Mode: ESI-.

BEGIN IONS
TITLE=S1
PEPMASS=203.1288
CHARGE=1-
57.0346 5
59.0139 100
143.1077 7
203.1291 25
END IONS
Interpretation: Ion formula C10H19O4-; adduct and structure open. Confidence 1.00. It comes off at 317 s. CE 60.
Peak assignments: 57.0346 C3H5O-; 59.0139 C2H3O2-; 143.1077 C8H15O2-; 203.1291 precursor

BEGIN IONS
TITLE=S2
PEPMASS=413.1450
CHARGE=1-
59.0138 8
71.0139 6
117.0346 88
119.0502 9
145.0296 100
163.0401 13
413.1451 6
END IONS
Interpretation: Ion formula C19H25O10-; adduct and structure open. Confidence 1.00. It comes off at 317 s. CE 60.
Peak assignments: 59.0138 C2H3O2-; 71.0139 C3H3O2-; 117.0346 C8H5O-; 119.0502 C8H7O-; 145.0296 C9H5O2-; 163.0401 C9H7O3-; 413.1451 precursor

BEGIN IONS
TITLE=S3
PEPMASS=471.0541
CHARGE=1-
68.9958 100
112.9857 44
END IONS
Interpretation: Ion formula C20H14F3O10-; adduct and structure open. Another ion of the same compound would help confirm this. Confidence 0.98. It comes off at 317 s. CE 60.
Peak assignments: 68.9958 CF3-; 112.9857 C2F3O2-

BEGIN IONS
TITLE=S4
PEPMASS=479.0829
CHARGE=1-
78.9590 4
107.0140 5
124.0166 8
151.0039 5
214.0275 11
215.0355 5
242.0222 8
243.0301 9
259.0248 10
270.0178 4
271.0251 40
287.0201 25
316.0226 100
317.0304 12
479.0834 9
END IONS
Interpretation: Neutral formula C21H20O13 ([M-H]-); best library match Myricetin-3-O-galactoside, SMILES O=c1c(OC2OC(CO)C(O)C(O)C2O)c(-c2cc(O)c(O)c(O)c2)oc2cc(O)cc(O)c12. Isomers are not excluded. Belongs to Flavonoids. It comes off at 318 s. CE 60.
Peak assignments: 215.0355 C12H7O4-; 243.0301 C13H7O5-; 259.0248 C13H7O6-; 316.0226 C15H8O8-•; 317.0304 C15H9O8-; 479.0834 precursor

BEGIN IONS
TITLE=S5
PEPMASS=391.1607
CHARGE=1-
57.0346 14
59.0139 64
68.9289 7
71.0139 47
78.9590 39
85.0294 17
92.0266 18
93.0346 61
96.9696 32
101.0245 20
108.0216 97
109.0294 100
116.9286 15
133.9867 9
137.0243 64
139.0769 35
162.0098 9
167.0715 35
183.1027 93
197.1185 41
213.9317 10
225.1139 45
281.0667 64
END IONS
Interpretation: Ion formula C17H27O10-; adduct and structure open. Confidence 1.00. It comes off at 318 s. CE 60.
Peak assignments: 57.0346 C3H5O-; 59.0139 C2H3O2-; 71.0139 C3H3O2-; 85.0294 C4H5O2-; 92.0266 C6H4O-•; 93.0346 C6H5O-; 101.0245 C4H5O3-; 108.0216 C6H4O2-•; 109.0294 C6H5O2-; 137.0243 C7H5O3-; 139.0769 C8H11O2-; 167.0715 C9H11O3-; 183.1027 C10H15O3-; 197.1185 C11H17O3-; 225.1139 C12H17O4-

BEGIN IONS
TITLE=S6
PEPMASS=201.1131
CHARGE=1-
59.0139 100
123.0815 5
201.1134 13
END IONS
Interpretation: Ion formula C10H17O4-; adduct and structure open. Confidence 1.00. It comes off at 319 s. CE 60.
Peak assignments: 59.0139 C2H3O2-; 123.0815 C8H11O-; 201.1134 precursor

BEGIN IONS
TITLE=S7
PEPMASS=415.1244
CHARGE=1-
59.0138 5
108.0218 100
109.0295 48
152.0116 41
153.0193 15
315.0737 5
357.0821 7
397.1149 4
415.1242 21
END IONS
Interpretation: Ion C18H23O11-, likely [M-H]- of C18H24O11; structure open. Confidence 0.99. It comes off at 319 s. CE 60.
Peak assignments: 59.0138 C2H3O2-; 108.0218 C6H4O2-•; 109.0295 C6H5O2-; 152.0116 C7H4O4-•; 153.0193 C7H5O4-; 357.0821 C15H17O10-; 397.1149 C18H21O10-; 415.1242 precursor

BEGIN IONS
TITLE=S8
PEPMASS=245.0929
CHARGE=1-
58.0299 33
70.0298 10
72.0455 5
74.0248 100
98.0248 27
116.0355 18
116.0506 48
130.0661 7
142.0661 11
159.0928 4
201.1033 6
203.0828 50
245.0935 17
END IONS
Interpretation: [M-H]- of N-Acetyltryptophan (C13H14N2O3); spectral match. CC(=O)NC(Cc1c[nH]c2ccccc12)C(=O)O. It comes off at 319 s. CE 60.
Peak assignments: 58.0299 C2H4NO-; 70.0298 C3H4NO-; 72.0455 C3H6NO-; 74.0248 C2H4NO2- glycinate; 98.0248 C4H4NO2-; 116.0355 C4H6NO3- (piece *C(NC(C)=O)C(=O)O); 116.0506 C8H6N- (piece *c1c[nH]c2ccccc12); 130.0661 C9H8N- (piece *Cc1c[nH]c2ccccc12); 142.0661 C10H8N-; 159.0928 C10H11N2-; 201.1033 C12H13N2O-; 203.0828 C11H11N2O2-; 245.0935 precursor

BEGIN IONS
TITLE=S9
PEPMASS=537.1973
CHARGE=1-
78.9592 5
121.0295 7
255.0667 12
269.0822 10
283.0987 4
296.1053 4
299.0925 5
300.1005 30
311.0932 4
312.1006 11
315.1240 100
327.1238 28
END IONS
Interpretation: Ion formula C26H33O12-; adduct and structure open. Confidence 0.98. It comes off at 320 s. CE 60.
Peak assignments: 121.0295 C7H5O2-; 255.0667 C15H11O4-; 269.0822 C16H13O4-; 283.0987 C17H15O4-; 299.0925 C17H15O5-; 300.1005 C17H16O5-•; 311.0932 C18H15O5-; 312.1006 C18H16O5-•; 315.1240 C18H19O5-; 327.1238 C19H19O5-

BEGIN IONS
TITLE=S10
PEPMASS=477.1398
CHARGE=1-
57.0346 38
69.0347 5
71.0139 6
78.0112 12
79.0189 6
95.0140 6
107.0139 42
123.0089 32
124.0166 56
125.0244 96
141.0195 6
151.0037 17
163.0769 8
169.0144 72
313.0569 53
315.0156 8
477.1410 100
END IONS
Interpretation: Ion formula C23H25O11-; adduct and structure open. Confidence 1.00. It comes off at 320 s. CE 60.
Peak assignments: 57.0346 C3H5O-; 69.0347 C4H5O-; 71.0139 C3H3O2-; 79.0189 C5H3O-; 95.0140 C5H3O2-; 124.0166 C6H4O3-•; 125.0244 C6H5O3-; 141.0195 C6H5O4-; 163.0769 C10H11O2-; 169.0144 C7H5O5-; 313.0569 C13H13O9-; 477.1410 precursor

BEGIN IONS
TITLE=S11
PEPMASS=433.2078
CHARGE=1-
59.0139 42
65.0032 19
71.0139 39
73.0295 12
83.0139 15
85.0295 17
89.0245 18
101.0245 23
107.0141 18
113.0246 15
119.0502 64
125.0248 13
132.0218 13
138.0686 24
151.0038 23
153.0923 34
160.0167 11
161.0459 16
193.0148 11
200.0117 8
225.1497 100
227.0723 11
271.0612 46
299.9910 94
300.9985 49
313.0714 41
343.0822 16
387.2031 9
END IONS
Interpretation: Ion formula C20H33O10-; adduct and structure open. Confidence 1.00. It comes off at 321 s. CE 60.
Peak assignments: 59.0139 C2H3O2-; 65.0032 C4HO-; 71.0139 C3H3O2-; 73.0295 C3H5O2-; 83.0139 C4H3O2-; 85.0295 C4H5O2-; 89.0245 C3H5O3-; 101.0245 C4H5O3-; 113.0246 C5H5O3-; 119.0502 C8H7O-; 125.0248 C6H5O3-; 138.0686 C8H10O2-•; 153.0923 C9H13O2-; 161.0459 C6H9O5-; 193.0148 C9H5O5-; 225.1497 C13H21O3-; 227.0723 C14H11O3-; 387.2031 C19H31O8-

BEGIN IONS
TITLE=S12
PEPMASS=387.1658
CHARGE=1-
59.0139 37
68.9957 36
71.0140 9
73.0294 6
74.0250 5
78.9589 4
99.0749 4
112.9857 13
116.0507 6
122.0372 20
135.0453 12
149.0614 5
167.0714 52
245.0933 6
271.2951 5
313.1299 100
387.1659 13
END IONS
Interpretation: Ion formula C18H27O9-; adduct and structure open. Confidence 0.98. It comes off at 322 s. CE 60.
Peak assignments: 59.0139 C2H3O2-; 71.0140 C3H3O2-; 73.0294 C3H5O2-; 122.0372 C7H6O2-•; 135.0453 C8H7O2-; 149.0614 C9H9O2-; 167.0714 C9H11O3-; 313.1299 C15H21O7-; 387.1659 precursor

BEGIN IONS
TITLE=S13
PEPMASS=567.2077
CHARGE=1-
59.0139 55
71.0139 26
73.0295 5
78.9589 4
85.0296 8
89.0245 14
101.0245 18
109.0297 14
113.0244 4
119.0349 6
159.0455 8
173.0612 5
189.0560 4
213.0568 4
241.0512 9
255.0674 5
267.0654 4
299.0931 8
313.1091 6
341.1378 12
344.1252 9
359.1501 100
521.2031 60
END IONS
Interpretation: Ion formula C27H35O13-; adduct and structure open. Confidence 1.00. It comes off at 323 s. CE 60.
Peak assignments: 59.0139 C2H3O2-; 71.0139 C3H3O2-; 73.0295 C3H5O2-; 85.0296 C4H5O2-; 89.0245 C3H5O3-; 101.0245 C4H5O3-; 109.0297 C6H5O2-; 113.0244 C5H5O3-; 119.0349 C4H7O4-; 159.0455 C10H7O2-; 173.0612 C11H9O2-; 189.0560 C11H9O3-; 241.0512 C14H9O4-; 267.0654 C16H11O4-; 299.0931 C17H15O5-; 313.1091 C18H17O5-; 359.1501 C20H23O6-; 521.2031 C26H33O11-

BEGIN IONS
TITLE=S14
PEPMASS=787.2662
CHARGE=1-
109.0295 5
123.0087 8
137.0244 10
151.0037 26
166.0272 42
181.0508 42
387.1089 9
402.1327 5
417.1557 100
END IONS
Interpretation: Level 2: Eleutheroside E | C34H46O18 | [M+HCOO]- | COc1cc(C2OCC3C(c4cc(OC)c(OC5OC(CO)C(O)C(O)C5O)c(OC)c4)OCC23)cc(OC)c1OC1OC(CO)C(O)C(O)C1O A positional isomer or stereoisomer could give the same spectrum. It comes off at 323 s. CE 60.
Peak assignments: 109.0295 C6H5O2-; 137.0244 C7H5O3-; 166.0272 C8H6O4-•; 181.0508 C9H9O4-; 387.1089 C20H19O8-; 417.1557 C22H25O8-

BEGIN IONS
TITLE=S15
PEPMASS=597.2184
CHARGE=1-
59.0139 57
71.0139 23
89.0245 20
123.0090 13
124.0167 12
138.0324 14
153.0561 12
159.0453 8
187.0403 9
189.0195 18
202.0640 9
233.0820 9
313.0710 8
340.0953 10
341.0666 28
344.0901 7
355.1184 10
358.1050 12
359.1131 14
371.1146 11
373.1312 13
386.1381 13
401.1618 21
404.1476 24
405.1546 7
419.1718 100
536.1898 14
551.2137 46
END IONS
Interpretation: Ion formula C28H37O14-; adduct and structure open. Confidence 1.00. It comes off at 323 s. CE 60.
Peak assignments: 59.0139 C2H3O2-; 71.0139 C3H3O2-; 89.0245 C3H5O3-; 124.0167 C6H4O3-•; 138.0324 C7H6O3-•; 153.0561 C8H9O3-; 159.0453 C10H7O2-; 187.0403 C11H7O3-; 233.0820 C13H13O4-; 313.0710 C17H13O6-; 355.1184 C20H19O6-; 358.1050 C19H18O7-•; 359.1131 C19H19O7-; 371.1146 C20H19O7-; 386.1381 C21H22O7-•; 401.1618 C22H25O7-; 404.1476 C21H24O8-•; 405.1546 C21H25O8-; 419.1718 C22H27O8-; 536.1898 C26H32O12-•; 551.2137 C27H35O12-

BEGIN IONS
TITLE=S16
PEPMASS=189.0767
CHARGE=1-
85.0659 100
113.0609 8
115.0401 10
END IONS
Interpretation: Ion C8H13O5-, likely [M-H]- of C8H14O5; structure open. Confidence 0.99. It comes off at 326 s. CE 60.
Peak assignments: 85.0659 C5H9O-; 113.0609 C6H9O2-; 115.0401 C5H7O3-
Possible structures for C8H14O5 [M-H]- (probability): 0.26 3-hydroxy-3-methoxycarbonyl-4-methylpentanoic acid, COC(=O)C(O)(CC(=O)O)C(C)C; 0.04 COC(=O)CC(O)(C(=O)O)C(C)C (in silico); 0.03 CCCC(O)(CC(=O)O)C(=O)OC (in silico); 0.67 other

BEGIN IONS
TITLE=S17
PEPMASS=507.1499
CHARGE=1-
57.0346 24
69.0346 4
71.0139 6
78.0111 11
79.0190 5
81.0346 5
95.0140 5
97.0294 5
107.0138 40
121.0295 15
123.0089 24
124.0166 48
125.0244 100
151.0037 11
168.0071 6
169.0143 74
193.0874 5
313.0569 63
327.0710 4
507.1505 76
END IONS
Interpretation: Ion C24H27O12-, likely [M-H]- of C24H28O12; structure open. Likely class: Organooxygen compounds. Confidence 0.99. It comes off at 326 s. CE 60.
Peak assignments: 57.0346 C3H5O-; 69.0346 C4H5O-; 71.0139 C3H3O2-; 79.0190 C5H3O-; 81.0346 C5H5O-; 95.0140 C5H3O2-; 97.0294 C5H5O2-; 121.0295 C7H5O2-; 124.0166 C6H4O3-•; 125.0244 C6H5O3-; 169.0143 C7H5O5-; 193.0874 C11H13O3-; 313.0569 C13H13O9-; 507.1505 precursor
Possible structures for C24H28O12 [M-H]- (probability): 0.13 COc1cc(CCC(C)=O)ccc1OC1OC(COC(=O)c2cc(O)c(O)c(O)c2)C(O)C(O)C1O (in silico); 0.87 other

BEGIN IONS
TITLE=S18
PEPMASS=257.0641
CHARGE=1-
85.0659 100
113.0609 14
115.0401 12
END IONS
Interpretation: Ion C9H14NaO7-, likely [M-H+HCOONa]- of C8H14O5; structure open. Another ion of the same compound would help confirm this. Confidence 0.92. It comes off at 327 s. CE 60.
Peak assignments: 85.0659 C5H9O-; 113.0609 C6H9O2-; 115.0401 C5H7O3-

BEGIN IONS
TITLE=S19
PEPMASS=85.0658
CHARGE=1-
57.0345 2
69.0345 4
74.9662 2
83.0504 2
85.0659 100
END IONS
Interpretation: Ion C5H9O-, likely [M-H]- of C5H10O; structure open. Confidence 0.92. It comes off at 327 s. CE 60.
Peak assignments: 57.0345 C3H5O-; 69.0345 C4H5O-; 85.0659 precursor
Possible structures for C5H10O [M-H]- (probability): 0.33 PRENOL, CC(C)=CCO; 0.05 Pentanal, CCCCC=O; 0.05 2-Methyl-2-buten-1-ol, CC=C(C)CO; 0.57 other

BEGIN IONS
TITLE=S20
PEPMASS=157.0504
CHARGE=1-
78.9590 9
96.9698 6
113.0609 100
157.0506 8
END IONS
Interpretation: Ion C7H9O4-, likely [M-H]- of C7H10O4; structure open. Confidence 0.99. It comes off at 327 s. CE 60.
Peak assignments: 113.0609 C6H9O2-; 157.0506 precursor

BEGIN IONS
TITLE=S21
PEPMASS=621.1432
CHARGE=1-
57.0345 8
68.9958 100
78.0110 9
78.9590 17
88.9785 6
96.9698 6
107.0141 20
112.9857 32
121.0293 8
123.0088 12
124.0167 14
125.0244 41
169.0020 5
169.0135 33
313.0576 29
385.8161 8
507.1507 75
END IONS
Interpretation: Ion C26H28F3O14-, likely [M+CF3COO]- of C24H28O12; structure open. Another ion of the same compound would help confirm this. Confidence 0.92. It comes off at 329 s. CE 60.
Peak assignments: 57.0345 C3H5O-; 68.9958 CF3-; 112.9857 C2F3O2-; 121.0293 C7H5O2-; 124.0167 C6H4O3-•; 125.0244 C6H5O3-; 169.0135 C7H5O5-

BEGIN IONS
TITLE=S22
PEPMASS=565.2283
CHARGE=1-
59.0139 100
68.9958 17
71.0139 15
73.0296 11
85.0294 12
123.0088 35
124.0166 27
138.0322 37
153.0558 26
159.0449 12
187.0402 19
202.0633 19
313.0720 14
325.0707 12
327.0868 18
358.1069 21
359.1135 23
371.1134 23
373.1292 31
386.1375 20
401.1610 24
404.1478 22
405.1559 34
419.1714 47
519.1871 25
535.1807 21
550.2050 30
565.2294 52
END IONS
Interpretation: Ion formula C28H37O12-; adduct and structure open. Confidence 1.00. It comes off at 329 s. CE 60.
Peak assignments: 59.0139 C2H3O2-; 71.0139 C3H3O2-; 73.0296 C3H5O2-; 85.0294 C4H5O2-; 124.0166 C6H4O3-•; 138.0322 C7H6O3-•; 153.0558 C8H9O3-; 159.0449 C10H7O2-; 187.0402 C11H7O3-; 202.0633 C12H10O3-•; 313.0720 C17H13O6-; 327.0868 C18H15O6-; 358.1069 C19H18O7-•; 359.1135 C19H19O7-; 371.1134 C20H19O7-; 373.1292 C20H21O7-; 386.1375 C21H22O7-•; 401.1610 C22H25O7-; 404.1478 C21H24O8-•; 405.1559 C21H25O8-; 419.1714 C22H27O8-; 519.1871 C26H31O11-; 550.2050 C27H34O12-•; 565.2294 precursor

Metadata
MS platform: Thermo Q Exactive Orbitrap
Preparation in this study: Freeze-dried leaf powder extracted with cold 80% ethanol, sonicated, dried and reconstituted in 50% methanol; UHPLC BEH C18 with water/methanol 0.1% formic acid gradient, Q Exactive Orbitrap, positive and negative modes.
Run type: pooled QC
Method: negative mode
Run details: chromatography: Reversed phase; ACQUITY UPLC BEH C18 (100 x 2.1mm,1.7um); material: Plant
Study: Untargeted metabolomics of Quercus ilex seedlings under drought and Phytophthora cinnamomi inoculation stresses
